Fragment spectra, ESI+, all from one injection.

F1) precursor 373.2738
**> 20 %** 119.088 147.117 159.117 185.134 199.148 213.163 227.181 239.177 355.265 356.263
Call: Ion formula C24H37O3+; adduct and structure open. Likely class: Steroids and steroid derivatives. Eluted at 4.7 min.
Assigned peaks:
  355.265 C24H35O2+
  213.163 C16H21+
  199.148 C15H19+
  159.117 C12H15+
  147.117 C11H15+

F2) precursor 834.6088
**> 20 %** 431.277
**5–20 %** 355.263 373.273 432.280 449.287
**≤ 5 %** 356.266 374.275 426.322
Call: Tentative composition C48H84NO10+. Eluted at 4.9 min.
Assigned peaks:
  431.277 C26H39O5+
  373.273 C24H37O3+
  355.263 C24H35O2+

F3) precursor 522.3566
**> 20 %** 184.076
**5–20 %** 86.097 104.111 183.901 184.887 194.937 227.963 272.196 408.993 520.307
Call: Ion formula C26H53NO7P+; adduct and structure open. Likely class: Glycerophospholipids. Eluted at 6.3 min.
Assigned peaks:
  184.076 C12H10NO+
  86.097 C5H12N+

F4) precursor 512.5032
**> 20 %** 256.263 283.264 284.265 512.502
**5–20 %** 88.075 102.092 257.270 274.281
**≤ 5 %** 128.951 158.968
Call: Ion formula C32H66NO3+; adduct and structure open. Eluted at 6.7 min.
Assigned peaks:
  512.502 C32H66NO3+ precursor
  283.264 C18H35O2+
  256.263 C16H34NO+
  102.092 C5H12NO+
  88.075 C4H10NO+

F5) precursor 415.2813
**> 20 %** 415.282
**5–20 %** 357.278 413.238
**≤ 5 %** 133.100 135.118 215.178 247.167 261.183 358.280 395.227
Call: Ion formula C24H40NaO4+; adduct and structure open. Likely class: Steroids and steroid derivatives. Possibly formed in the source. Eluted at 5.9 min.
Assigned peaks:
  415.282 C24H40NaO4+ precursor
  261.183 C15H26NaO2+
  247.167 C14H24NaO2+
  215.178 C16H23+
  135.118 C10H15+

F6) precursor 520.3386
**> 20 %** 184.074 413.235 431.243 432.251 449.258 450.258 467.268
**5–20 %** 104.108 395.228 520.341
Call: Lipid: LPC 18:2 (C26H50NO7P, [M+H]+). Eluted at 6.0 min.
Assigned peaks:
  520.341 C26H51NO7P+ precursor
  432.251 C21H39NO6P+
  431.243 C21H38NO6P+•
  104.108 C5H14NO+

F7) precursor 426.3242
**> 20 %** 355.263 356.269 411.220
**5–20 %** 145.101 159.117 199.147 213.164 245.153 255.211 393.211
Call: cholic acid, CC(CCC(=O)O)C1CCC2C3C(O)CC4CC(O)CCC4(C)C3CC(O)C12C or a close isomer (C24H40O5, [M+NH4]+). Likely class: Steroids and steroid derivatives. Eluted at 4.9 min.
Structure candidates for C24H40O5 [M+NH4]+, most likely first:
  cholic acid, CC(CCC(=O)O)C1CCC2C3C(O)CC4CC(O)CCC4(C)C3CC(O)C12C, p=0.43
  Muricholic acid, CC(CCC(=O)O)C1CCC2C3C(O)C(O)C4CC(O)CCC4(C)C3CCC12C, p=0.10
  CC(CCC(=O)O)C1C(O)CC2C3C(O)CC4CCCCC4(C)C3CC(O)C21C, p=0.07
  CC(CCC(=O)O)C1CC(O)C2C3CCC4CC(O)CCC4(C)C3C(O)CC12C, p=0.05
  1,3,12-Trihydroxycholan-24-oic acid, CC(CCC(=O)O)C1CCC2C3CCC4CC(O)CC(O)C4(C)C3CC(O)C12C, p=0.04
  other, p=0.31
Assigned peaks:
  355.263 C24H35O2+
  213.164 C16H21+
  199.147 C15H19+
  159.117 C12H15+
  145.101 C11H13+

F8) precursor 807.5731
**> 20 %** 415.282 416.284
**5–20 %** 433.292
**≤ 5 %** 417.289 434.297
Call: Ion formula C48H80NaO8+; adduct and structure open. Likely class: Steroids and steroid derivatives. Eluted at 5.8 min.
Assigned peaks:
  433.292 C24H42NaO5+
  415.282 C24H40NaO4+

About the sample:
Instrument: maXis
Method: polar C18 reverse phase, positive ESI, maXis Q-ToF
Run type: medium control
Extract: methanol
Medium: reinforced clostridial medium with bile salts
Time: 72 h anaerobic incubation
Strain: Bifidobacterium longum subsp. longum 1_6B
Title: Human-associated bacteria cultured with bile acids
